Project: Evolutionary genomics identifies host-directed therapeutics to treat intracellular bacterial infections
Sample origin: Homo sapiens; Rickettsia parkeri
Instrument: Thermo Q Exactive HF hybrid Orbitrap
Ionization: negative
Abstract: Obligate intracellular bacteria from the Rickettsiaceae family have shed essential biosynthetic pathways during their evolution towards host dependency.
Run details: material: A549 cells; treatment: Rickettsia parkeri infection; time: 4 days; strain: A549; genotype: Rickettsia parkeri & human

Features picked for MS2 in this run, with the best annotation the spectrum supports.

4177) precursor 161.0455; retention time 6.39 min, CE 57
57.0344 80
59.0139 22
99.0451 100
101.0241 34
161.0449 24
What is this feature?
Ion formula C6H9O5-; adduct and structure open. Class: Fatty Acyls. Confidence 1.00.
Peaks:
- 161.0449 = C6H9O5- (precursor)
- 101.0241 = C4H5O3- (loss of C2H4O2)
- 99.0451 = C5H7O2- (loss of CH2O3)
- 59.0139 = C2H3O2-
- 57.0344 = C3H5O-

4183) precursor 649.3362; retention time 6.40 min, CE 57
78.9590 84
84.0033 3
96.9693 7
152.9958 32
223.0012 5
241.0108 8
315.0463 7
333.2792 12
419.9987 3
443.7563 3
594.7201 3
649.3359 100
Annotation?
Level 3: LPI 22:3 | C31H55O12P | [M-H]-.
Peaks:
- 649.3359 = C31H54O12P- (precursor)
- 333.2792 = C22H37O2-
- 241.0108 = C6H10O8P-
- 223.0012 = C6H8O7P-
- 152.9958 = C3H6O5P-
- 96.9693 = H2O4P-
- 78.9590 = O3P-

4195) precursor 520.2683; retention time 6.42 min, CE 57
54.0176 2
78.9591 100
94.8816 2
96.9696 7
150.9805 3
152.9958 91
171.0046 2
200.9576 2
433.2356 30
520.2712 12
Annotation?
Likely formula C24H44NO9P ([M-H]-, ion C24H43NO9P-). Class: Glycerophospholipids. Confidence 0.72.
Peaks:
- 520.2712 = C24H43NO9P- (precursor)
- 433.2356 = C21H38O7P- (loss of C3H5NO2)
- 152.9958 = C3H6O5P-
- 96.9696 = H2O4P-
- 78.9591 = O3P-

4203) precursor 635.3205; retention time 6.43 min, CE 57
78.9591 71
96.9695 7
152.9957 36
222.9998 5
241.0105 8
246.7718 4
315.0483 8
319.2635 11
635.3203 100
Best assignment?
Level 3: LPI 21:3 | C30H53O12P | [M-H]-.
Peaks:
- 635.3203 = C30H52O12P- (precursor)
- 319.2635 = C21H35O2-
- 315.0483 = C9H16O10P-
- 152.9957 = C3H6O5P-
- 96.9695 = H2O4P-
- 78.9591 = O3P-

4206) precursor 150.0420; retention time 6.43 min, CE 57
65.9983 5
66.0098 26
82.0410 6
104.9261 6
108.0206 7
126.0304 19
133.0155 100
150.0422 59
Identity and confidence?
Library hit: guanine; C5H5N5O; [M-H]-; Nc1nc(=O)c2[nH]cnc2[nH]1. Compound class: Organoheterocyclic compounds / Imidazopyrimidines.
Peaks:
- 150.0422 = C5H4N5O- (precursor)
- 108.0206 = C4H2N3O- (loss of CH2N2)
- 82.0410 = C3H4N3- (loss of C2N2O)
